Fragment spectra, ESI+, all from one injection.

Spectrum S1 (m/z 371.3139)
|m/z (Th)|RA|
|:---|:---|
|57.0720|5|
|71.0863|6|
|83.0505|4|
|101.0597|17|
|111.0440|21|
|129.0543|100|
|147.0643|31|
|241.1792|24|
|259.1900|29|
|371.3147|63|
Main product ions: 259.1900 C14H27O4+, 241.1792 C14H25O3+, 147.0643 C6H11O4+, 129.0543 C6H9O3+. Likely formula C22H42O4 ([M+H]+, ion C22H43O4+). Class: Fatty Acyls. Confidence 0.99. RT 4.2 min.
Ranked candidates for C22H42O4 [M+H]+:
  0.30 Di(2-ethylhexyl) adipate, CCCCC(CC)COC(=O)CCCCC(=O)OCC(CC)CCCC
  0.12 Dioctyl adipate, CCCCCCCCOC(=O)CCCCC(=O)OCCCCCCCC
  0.04 bis(6-methylheptyl) hexanedioate, CC(C)CCCCCOC(=O)CCCCC(=O)OCCCCCC(C)C
  0.54 something else

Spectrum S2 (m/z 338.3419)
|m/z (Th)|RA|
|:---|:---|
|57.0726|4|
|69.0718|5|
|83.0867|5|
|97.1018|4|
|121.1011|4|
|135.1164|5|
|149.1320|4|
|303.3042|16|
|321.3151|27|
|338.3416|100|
Main product ions: 321.3151 C22H41O+, 303.3042 C22H39+, 135.1164 C10H15+. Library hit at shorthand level: FA 22:1 amide | C22H43NO | [M+H]+. The chain is known only by its carbons and double bonds. Class: fatty acid amide. RT 4.5 min.

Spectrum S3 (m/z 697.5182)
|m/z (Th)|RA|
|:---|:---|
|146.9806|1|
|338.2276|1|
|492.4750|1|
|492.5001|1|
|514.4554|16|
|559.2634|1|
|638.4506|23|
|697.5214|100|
[M+Na]+ of SM 32:1;O2, C37H75N2O6P. Confidence 0.96. RT 4.9 min.

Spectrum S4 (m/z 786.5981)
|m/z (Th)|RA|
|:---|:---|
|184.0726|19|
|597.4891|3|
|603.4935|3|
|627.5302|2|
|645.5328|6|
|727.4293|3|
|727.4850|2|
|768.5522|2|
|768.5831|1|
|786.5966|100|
Main product ions: 603.4935 C38H67O5+, 184.0726 C5H15NO4P+. Lipid: PC 36:2 (C44H84NO8P, [M+H]+). Sum composition; the individual chains are not resolved. RT 4.9 min.

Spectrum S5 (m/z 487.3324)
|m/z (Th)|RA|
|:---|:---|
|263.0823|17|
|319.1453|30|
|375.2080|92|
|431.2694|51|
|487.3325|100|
Fragments: 431.2694 C26H40O3P+, 375.2080 C22H32O3P+, 319.1453 C18H24O3P+. Likely formula C30H47O3P ([M+H]+, ion C30H48O3P+). Class: Benzene and substituted derivatives. Confidence 0.98. RT 5.0 min.
Ranked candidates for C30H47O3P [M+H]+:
  0.08 CCP(=O)(Oc1ccc(C(C)(C)C)cc1C(C)(C)C)Oc1ccc(C(C)(C)C)cc1C(C)(C)C (in silico)
  0.06 bis(2,4-ditert-butyl-6-methylphenyl) hydrogen phosphite, Cc1cc(C(C)(C)C)cc(C(C)(C)C)c1OP(O)Oc1c(C)cc(C(C)(C)C)cc1C(C)(C)C
  0.04 bis(2,4-ditert-butylphenyl) ethyl phosphite, CCOP(Oc1ccc(C(C)(C)C)cc1C(C)(C)C)Oc1ccc(C(C)(C)C)cc1C(C)(C)C
  0.04 bis(2,6-ditert-butyl-4-methylphenyl) hydrogen phosphite, Cc1cc(C(C)(C)C)c(OP(O)Oc2c(C(C)(C)C)cc(C)cc2C(C)(C)C)c(C(C)(C)C)c1
  0.78 something else

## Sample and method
Sample origin: Homo sapiens
This injection: material: cells; treatment: oleic acid; time: 24 h; genotype: empty vector; dose: 200 uM; strain: Huh7 Lok cell line; medium: delipidated serum DMEM; method: QTOF positive mode
Title: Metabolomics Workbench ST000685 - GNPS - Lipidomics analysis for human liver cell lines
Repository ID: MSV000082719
